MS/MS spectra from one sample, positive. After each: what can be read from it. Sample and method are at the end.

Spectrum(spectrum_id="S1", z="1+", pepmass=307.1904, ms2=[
    (95.0856, 54, "C7H11+"),
    (107.0856, 59, "C8H11+"),
    (111.0805, 46, "C7H11O+ (loss of C11H16O3)"),
    (136.0757, 42),
    (149.0962, 33, "C10H13O+ (loss of C8H14O3)"),
    (153.0911, 75, "C9H13O2+ (loss of C9H14O2)"),
    (155.0704, 33, "C8H11O3+ (loss of C10H16O)"),
    (189.1275, 100, "C13H17O+ (loss of C5H10O3)"),
    (209.1537, 59, "C13H21O2+ (loss of C5H6O2)"),
    (231.1381, 58, "C15H19O2+ (loss of C3H8O2)"),
    (249.1487, 41, "C15H21O3+ (loss of C3H6O)"),
    (271.1695, 42, "C18H23O2+ (loss of 2 H2O)"),
    (289.1800, 51, "C18H25O3+ (loss of H2O)"),
    (307.1901, 65, "C18H27O4+ precursor")
])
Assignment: Tentative composition C18H27O4+. Eluted at 7.7 min.

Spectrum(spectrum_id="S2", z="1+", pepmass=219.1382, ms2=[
    (97.1013, 6, "C7H13+ (loss of C7H6O2)"),
    (105.0699, 6, "C8H9+ (loss of C6H10O2)"),
    (119.0856, 9, "C9H11+ (loss of C5H8O2)"),
    (125.0963, 5, "C8H13O+ (loss of C6H6O)"),
    (131.0856, 26, "C10H11+ (loss of C4H8O2)"),
    (145.1013, 32),
    (149.0599, 7, "C9H9O2+ (loss of C5H10)"),
    (158.1091, 5),
    (159.1170, 7, "C12H15+ (loss of C2H4O2)"),
    (173.1327, 100, "C13H17+ (loss of CH2O2)"),
    (191.1431, 16, "C13H19O+ (loss of CO)"),
    (201.0908, 7),
    (201.1275, 7, "C14H17O+ (loss of H2O)"),
    (219.1381, 77, "C14H19O2+ precursor")
])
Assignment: Ion formula C14H19O2+; adduct and structure open. Eluted at 7.7 min.

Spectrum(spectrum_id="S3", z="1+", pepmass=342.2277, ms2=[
    (107.0856, 29, "C8H11+"),
    (121.1012, 21),
    (149.0962, 36, "C10H13O+ (loss of C8H19NO4)"),
    (159.1169, 35, "C12H15+ (loss of C6H17NO5)"),
    (179.1067, 23, "C11H15O2+ (loss of C7H17NO3)"),
    (187.1118, 37, "C13H15O+ (loss of C5H17NO4)"),
    (205.1225, 49),
    (233.1174, 58),
    (243.1746, 33, "C17H23O+ (loss of CH9NO4)"),
    (251.1279, 41),
    (261.1851, 47, "C17H25O2+ (loss of CH7NO3)"),
    (271.1693, 44, "C18H23O2+ (loss of H9NO3)"),
    (289.1798, 90, "C18H25O3+ (loss of 2 H2O + NH3)"),
    (307.1899, 100, "C18H27O4+ (loss of H2O + NH3)")
])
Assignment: Likely formula C18H28O5 ([M+NH4]+, ion C18H32NO5+). Eluted at 7.7 min.

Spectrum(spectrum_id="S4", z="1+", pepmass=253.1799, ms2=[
    (95.0856, 18, "C7H11+ (loss of C8H14O3)"),
    (107.0856, 26, "C8H11+ (loss of C7H14O3)"),
    (109.1013, 20, "C8H13+ (loss of C7H12O3)"),
    (121.1012, 18),
    (123.0804, 18, "C8H11O+ (loss of C7H14O2)"),
    (133.1013, 18),
    (137.0961, 18, "C9H13O+ (loss of C6H12O2)"),
    (151.0755, 24, "C9H11O2+ (loss of C6H14O)"),
    (179.1068, 100, "C11H15O2+ (loss of C4H10O)"),
    (193.1224, 29, "C12H17O2+ (loss of C3H8O)"),
    (207.1745, 24, "C14H23O+ (loss of CH2O2)"),
    (235.1330, 22),
    (235.1692, 18, "C15H23O2+ (loss of H2O)"),
    (253.1808, 17, "C15H25O3+ precursor")
])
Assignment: Likely formula C15H24O3 ([M+H]+, ion C15H25O3+). Eluted at 7.7 min.

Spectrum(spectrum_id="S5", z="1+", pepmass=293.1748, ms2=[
    (95.0856, 46, "C7H11+ (loss of C10H14O4)"),
    (107.0856, 41, "C8H11+ (loss of C9H14O4)"),
    (109.1013, 45, "C8H13+ (loss of C9H12O4)"),
    (119.0856, 42, "C9H11+ (loss of C8H14O4)"),
    (155.1066, 47, "C9H15O2+ (loss of C8H10O2)"),
    (159.1171, 41, "C12H15+ (loss of C5H10O4)"),
    (173.0962, 38, "C12H13O+ (loss of C5H12O3)"),
    (201.1273, 40, "C14H17O+ (loss of C3H8O3)"),
    (229.1587, 38, "C16H21O+ (loss of CH2O2 + H2O)"),
    (247.1696, 60, "C16H23O2+ (loss of CH2O2)"),
    (257.1537, 44, "C17H21O2+ (loss of 2 H2O)"),
    (275.1642, 65, "C17H23O3+ (loss of H2O)"),
    (275.2004, 41),
    (293.1746, 100, "C17H25O4+ precursor")
])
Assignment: Ion formula C17H25O4+; adduct and structure open. Eluted at 7.7 min.

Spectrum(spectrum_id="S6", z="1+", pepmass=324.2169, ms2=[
    (95.0492, 6, "C6H7O+"),
    (109.0649, 50, "C7H9O+"),
    (109.1012, 88, "C8H13+"),
    (121.1012, 7),
    (133.1012, 7),
    (137.0961, 7, "C9H13O+ (loss of C9H17NO3)"),
    (151.0754, 100, "C9H11O2+ (loss of C9H19NO2)"),
    (185.1324, 6),
    (203.1431, 7, "C14H19O+ (loss of C4H11NO3)"),
    (231.1380, 6, "C15H19O2+ (loss of C3H11NO2)"),
    (243.1745, 5, "C17H23O+ (loss of CH7NO3)"),
    (289.1799, 23, "C18H25O3+ (loss of H2O + NH3)"),
    (307.1540, 7),
    (307.1905, 16, "C18H27O4+ (loss of NH3)")
])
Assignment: Likely formula C18H26O4 ([M+NH4]+, ion C18H30NO4+). Eluted at 7.8 min.

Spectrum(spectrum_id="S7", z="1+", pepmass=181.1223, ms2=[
    (81.0700, 2, "C6H9+ (loss of C5H8O2)"),
    (93.0699, 4, "C7H9+ (loss of C4H8O2)"),
    (95.0856, 5, "C7H11+ (loss of C4H6O2)"),
    (107.0492, 3, "C7H7O+ (loss of C4H10O)"),
    (107.0856, 10, "C8H11+ (loss of C3H6O2)"),
    (121.0648, 2, "C8H9O+ (loss of C3H8O)"),
    (121.1012, 7),
    (123.0804, 2, "C8H11O+ (loss of C3H6O)"),
    (125.0598, 2, "C7H9O2+ (loss of C4H8)"),
    (135.1168, 20, "C10H15+ (loss of CH2O2)"),
    (139.0754, 4, "C8H11O2+ (loss of C3H6)"),
    (145.1012, 5),
    (163.1118, 16, "C11H15O+ (loss of H2O)"),
    (181.1223, 100, "C11H17O2+ precursor")
])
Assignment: Level 2: Dihydroactinidiolide | C11H16O2 | [M+H]+ | CC1(C)CCCC2(C)OC(=O)C=C12 Isomers are not excluded. Compound class: Organoheterocyclic compounds > Benzofurans. Eluted at 7.8 min.

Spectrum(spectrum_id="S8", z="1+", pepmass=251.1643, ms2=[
    (95.0492, 26, "C6H7O+ (loss of C9H16O2)"),
    (107.0856, 27, "C8H11+ (loss of C7H12O3)"),
    (121.0649, 17, "C8H9O+ (loss of C7H14O2)"),
    (133.1012, 18),
    (145.1012, 17),
    (149.0962, 26, "C10H13O+ (loss of C5H10O2)"),
    (173.1325, 21, "C13H17+ (loss of C2H6O3)"),
    (177.0911, 17, "C11H13O2+ (loss of C4H10O)"),
    (191.1067, 27, "C12H15O2+ (loss of C3H8O)"),
    (191.1430, 16, "C13H19O+ (loss of C2H4O2)"),
    (205.1588, 39, "C14H21O+ (loss of CH2O2)"),
    (215.1434, 23, "C15H19O+ (loss of 2 H2O)"),
    (233.1538, 100, "C15H21O2+ (loss of H2O)"),
    (251.1642, 82, "C15H23O3+ precursor")
])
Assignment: Likely formula C15H22O3 ([M+H]+, ion C15H23O3+). Eluted at 7.8 min.

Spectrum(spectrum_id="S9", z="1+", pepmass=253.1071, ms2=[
    (91.0310, 23),
    (107.0856, 12, "C8H11+ (loss of C5H6O5)"),
    (109.1013, 9, "C8H13+ (loss of C5H4O5)"),
    (121.1012, 5),
    (133.1012, 5),
    (149.0599, 5, "C9H9O2+ (loss of C4H8O3)"),
    (153.0911, 7, "C9H13O2+ (loss of C4H4O3)"),
    (177.0914, 5, "C11H13O2+ (loss of C2H4O3)"),
    (193.0860, 19, "C11H13O3+ (loss of C2H4O2)"),
    (211.0966, 100, "C11H15O4+ (loss of C2H2O)"),
    (221.0805, 5, "C12H13O4+ (loss of CH4O)"),
    (221.1168, 5),
    (235.1331, 5),
    (253.1070, 36, "C13H17O5+ precursor")
])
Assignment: Ion formula C13H17O5+; adduct and structure open. Eluted at 7.8 min.

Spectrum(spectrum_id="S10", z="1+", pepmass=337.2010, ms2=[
    (97.0285, 29, "C5H5O2+"),
    (123.0804, 5, "C8H11O+"),
    (129.0547, 5, "C6H9O3+"),
    (147.0441, 4, "C9H7O2+ (loss of C10H22O3)"),
    (151.0755, 36, "C9H11O2+ (loss of C10H18O3)"),
    (161.0962, 4, "C11H13O+ (loss of C8H16O4)"),
    (175.1118, 6, "C12H15O+ (loss of C7H14O4)"),
    (189.1274, 11, "C13H17O+ (loss of C6H12O4)"),
    (207.1381, 18, "C13H19O2+ (loss of C6H10O3)"),
    (217.1226, 6, "C14H17O2+ (loss of C5H12O3)"),
    (235.1330, 97, "C14H19O3+ (loss of C5H10O2)"),
    (305.1752, 11, "C18H25O4+ (loss of CH4O)"),
    (319.1908, 6, "C19H27O4+ (loss of H2O)"),
    (337.2012, 100, "C19H29O5+ precursor")
])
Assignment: Likely formula C19H28O5 ([M+H]+, ion C19H29O5+). Eluted at 7.8 min.

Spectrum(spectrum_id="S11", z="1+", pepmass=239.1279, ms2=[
    (105.0700, 13, "C8H9+ (loss of C5H10O4)"),
    (107.0856, 12, "C8H11+ (loss of C5H8O4)"),
    (119.0856, 18, "C9H11+ (loss of C4H8O4)"),
    (133.1013, 30),
    (137.0962, 19, "C9H13O+ (loss of C4H6O3)"),
    (151.1119, 26, "C10H15O+ (loss of C3H4O3)"),
    (161.0963, 28, "C11H13O+ (loss of C2H6O3)"),
    (163.1118, 20, "C11H15O+ (loss of C2H4O3)"),
    (165.0912, 65, "C10H13O2+ (loss of C3H6O2)"),
    (179.1068, 60, "C11H15O2+ (loss of C2H4O2)"),
    (180.1145, 30),
    (193.1224, 59, "C12H17O2+ (loss of CH2O2)"),
    (207.1017, 100, "C12H15O3+ (loss of CH4O)"),
    (239.1278, 90, "C13H19O4+ precursor")
])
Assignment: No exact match. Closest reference: Methyl jasmonate, CCC=CCC1C(=O)CCC1CC(=O)OC ([M+H]+ 225.1485), shifted by +13.9793 (+O -H2). So [M+H]+ of C13H18O4. The scaffold is a hypothesis. Eluted at 7.8 min.

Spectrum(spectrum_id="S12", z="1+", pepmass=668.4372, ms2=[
    (81.0701, 25, "C6H9+"),
    (88.0396, 10, "C3H6NO2+"),
    (93.0699, 11, "C7H9+"),
    (95.0856, 35, "C7H11+"),
    (107.0856, 12, "C8H11+"),
    (109.1012, 31, "C8H13+"),
    (121.1010, 10),
    (135.1170, 16, "C10H15+"),
    (136.1122, 97, "C9H14N+"),
    (149.1329, 18, "C11H17+"),
    (196.1333, 100, "C11H18NO2+"),
    (197.1360, 8),
    (205.1952, 25, "C15H25+"),
    (668.4370, 22, "C36H62NO10+ precursor")
])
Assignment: Ion formula C36H62NO10+; adduct and structure open. Eluted at 7.8 min.

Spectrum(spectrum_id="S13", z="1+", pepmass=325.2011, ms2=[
    (107.0856, 69, "C8H11+"),
    (121.1013, 58),
    (149.0963, 100, "C10H13O+ (loss of C8H16O4)"),
    (159.1170, 66, "C12H15+ (loss of C6H14O5)"),
    (179.1068, 73, "C11H15O2+ (loss of C7H14O3)"),
    (205.1225, 63, "C13H17O2+ (loss of C5H12O3)"),
    (217.1590, 92, "C15H21O+ (loss of C3H8O4)"),
    (235.1695, 57, "C15H23O2+ (loss of C3H6O3)"),
    (243.1746, 55, "C17H23O+ (loss of CH6O4)"),
    (245.1538, 64, "C16H21O2+ (loss of C2H8O3)"),
    (261.1853, 64, "C17H25O2+ (loss of CH2O2 + H2O)"),
    (263.1644, 49, "C16H23O3+ (loss of C2H6O2)"),
    (271.1693, 59, "C18H23O2+ (loss of 3 H2O)"),
    (289.1800, 62, "C18H25O3+ (loss of 2 H2O)")
])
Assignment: Ion formula C18H29O5+; adduct and structure open. Eluted at 7.8 min.

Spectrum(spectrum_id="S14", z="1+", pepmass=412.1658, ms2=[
    (91.0543, 5, "C7H7+"),
    (107.0493, 35, "C7H7O+"),
    (200.0821, 13, "C11H10N3O+"),
    (261.1024, 7, "C17H13N2O+ (loss of C8H9NO2)"),
    (278.1292, 68, "C17H16N3O+ (loss of C8H6O2)"),
    (288.1136, 9, "C18H14N3O+ (loss of C7H8O2)"),
    (345.1703, 3),
    (359.1856, 3),
    (363.1433, 2),
    (377.1578, 2),
    (377.1964, 4),
    (394.1564, 3, "C25H20N3O2+ (loss of H2O)"),
    (395.1650, 2),
    (412.1659, 100, "C25H22N3O3+ precursor")
])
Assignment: [M+H]+ of C25H21N3O3. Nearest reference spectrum Coelenteramide, O=C(Cc1ccc(O)cc1)Nc1ncc(-c2ccc(O)cc2)nc1Cc1ccccc1; the fit is partial, so an isomer is as likely. Class: Benzenoids / Benzene and substituted derivatives. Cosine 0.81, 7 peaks. Eluted at 7.8 min.

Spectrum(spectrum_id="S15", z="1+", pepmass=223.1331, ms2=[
    (83.0858, 26, "C6H11+ (loss of C7H8O3)"),
    (95.0856, 16, "C7H11+ (loss of C6H8O3)"),
    (107.0856, 85, "C8H11+ (loss of C5H8O3)"),
    (109.1014, 18, "C8H13+ (loss of C5H6O3)"),
    (121.1013, 15),
    (125.0962, 100, "C8H13O+ (loss of C5H6O2)"),
    (149.0235, 44),
    (159.1171, 16, "C12H15+ (loss of CH2O2 + H2O)"),
    (163.1120, 23, "C11H15O+ (loss of C2H4O2)"),
    (165.0910, 13, "C10H13O2+ (loss of C3H6O)"),
    (181.1225, 57, "C11H17O2+ (loss of C2H2O)"),
    (191.1069, 24, "C12H15O2+ (loss of CH4O)"),
    (205.1225, 25, "C13H17O2+ (loss of H2O)"),
    (223.1329, 76, "C13H19O3+ precursor")
])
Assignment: Ion formula C13H19O3+; adduct and structure open. Eluted at 7.9 min.

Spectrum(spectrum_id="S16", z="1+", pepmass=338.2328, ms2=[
    (82.0654, 28, "C5H8N+"),
    (99.0442, 8, "C5H7O2+"),
    (110.0603, 8, "C6H8NO+"),
    (117.0547, 25, "C5H9O3+"),
    (151.0756, 8, "C9H11O2+ (loss of C10H21NO2)"),
    (169.1225, 100, "C10H17O2+ (loss of C9H15NO2)"),
    (193.1225, 41, "C12H17O2+ (loss of C7H15NO2)"),
    (235.1332, 7, "C14H19O3+ (loss of C5H13NO)"),
    (236.1366, 21),
    (257.1539, 8, "C17H21O2+ (loss of C2H11NO2)"),
    (275.1642, 10, "C17H23O3+ (loss of C2H9NO)"),
    (303.1591, 17),
    (320.2228, 57, "C19H30NO3+ (loss of H2O)"),
    (321.1699, 21)
])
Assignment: Ion formula C19H32NO4+; adduct and structure open. Eluted at 7.9 min.

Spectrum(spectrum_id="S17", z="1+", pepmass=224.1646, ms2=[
    (95.0856, 1),
    (107.0855, 1),
    (124.0758, 1),
    (136.0757, 2),
    (148.0757, 1),
    (150.0914, 3, "C9H12NO+ (loss of C4H10O)"),
    (152.1071, 4, "C9H14NO+ (loss of C4H8O)"),
    (163.0993, 3),
    (164.1071, 19, "C10H14NO+ (loss of C3H8O)"),
    (178.1226, 4, "C11H16NO+ (loss of C2H6O)"),
    (178.1586, 1),
    (180.1386, 1),
    (206.1541, 64, "C13H20NO+ (loss of H2O)"),
    (224.1646, 100, "C13H22NO2+ precursor")
])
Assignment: Likely formula C13H21NO2 ([M+H]+, ion C13H22NO2+). Eluted at 7.9 min.

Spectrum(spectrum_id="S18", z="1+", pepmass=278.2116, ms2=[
    (107.0856, 4, "C8H11+ (loss of C9H17NO2)"),
    (121.1013, 4),
    (135.1169, 7, "C10H15+ (loss of C7H13NO2)"),
    (137.1326, 5, "C10H17+ (loss of C7H11NO2)"),
    (140.1070, 4, "C8H14NO+ (loss of C9H14O)"),
    (145.1013, 5),
    (151.1119, 9, "C10H15O+ (loss of C7H13NO)"),
    (161.1326, 11, "C12H17+ (loss of C5H11NO2)"),
    (163.1119, 5, "C11H15O+ (loss of C6H13NO)"),
    (201.1639, 13, "C15H21+ (loss of C2H7NO2)"),
    (219.1746, 19, "C15H23O+ (loss of C2H5NO)"),
    (236.2012, 36, "C15H26NO+ (loss of C2H2O)"),
    (260.2010, 4, "C17H26NO+ (loss of H2O)"),
    (278.2117, 100, "C17H28NO2+ precursor")
])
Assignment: Likely formula C17H27NO2 ([M+H]+, ion C17H28NO2+). Eluted at 7.9 min.

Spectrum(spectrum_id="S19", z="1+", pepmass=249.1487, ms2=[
    (107.0856, 30, "C8H11+ (loss of C7H10O3)"),
    (119.0856, 25, "C9H11+ (loss of C6H10O3)"),
    (133.1013, 21),
    (145.1013, 23),
    (147.0806, 24, "C10H11O+ (loss of C5H10O2)"),
    (149.0599, 34, "C9H9O2+ (loss of C6H12O)"),
    (151.1119, 23, "C10H15O+ (loss of C5H6O2)"),
    (161.0963, 29, "C11H13O+ (loss of C4H8O2)"),
    (161.1326, 22, "C12H17+ (loss of C3H4O3)"),
    (165.0911, 26, "C10H13O2+ (loss of C5H8O)"),
    (189.1274, 45, "C13H17O+ (loss of C2H4O2)"),
    (203.1433, 72, "C14H19O+ (loss of CH2O2)"),
    (231.1382, 68, "C15H19O2+ (loss of H2O)"),
    (249.1486, 100, "C15H21O3+ precursor")
])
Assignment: Ion formula C15H21O3+; adduct and structure open. Likely class: Prenol lipids. Eluted at 8.0 min.

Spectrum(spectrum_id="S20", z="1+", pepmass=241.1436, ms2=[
    (107.0856, 32, "C8H11+ (loss of C5H10O4)"),
    (119.0856, 17, "C9H11+ (loss of C4H10O4)"),
    (121.1013, 100),
    (123.0805, 15, "C8H11O+ (loss of C5H10O3)"),
    (125.0962, 37, "C8H13O+ (loss of C5H8O3)"),
    (135.1169, 100, "C10H15+ (loss of C3H6O4)"),
    (145.1013, 18),
    (159.1171, 15, "C12H15+ (loss of CH6O4)"),
    (163.1119, 51, "C11H15O+ (loss of C2H6O3)"),
    (177.1275, 24, "C12H17O+ (loss of CH2O2 + H2O)"),
    (181.1224, 33, "C11H17O2+ (loss of C2H4O2)"),
    (205.1225, 53, "C13H17O2+ (loss of 2 H2O)"),
    (223.1328, 34, "C13H19O3+ (loss of H2O)"),
    (241.1432, 65, "C13H21O4+ precursor")
])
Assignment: Likely formula C13H20O4 ([M+H]+, ion C13H21O4+). Eluted at 8.0 min.

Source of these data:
Source given for the study: Ocean Environmental Samples
Acquired on: Q Exactive
Method: Q Exactive
Study: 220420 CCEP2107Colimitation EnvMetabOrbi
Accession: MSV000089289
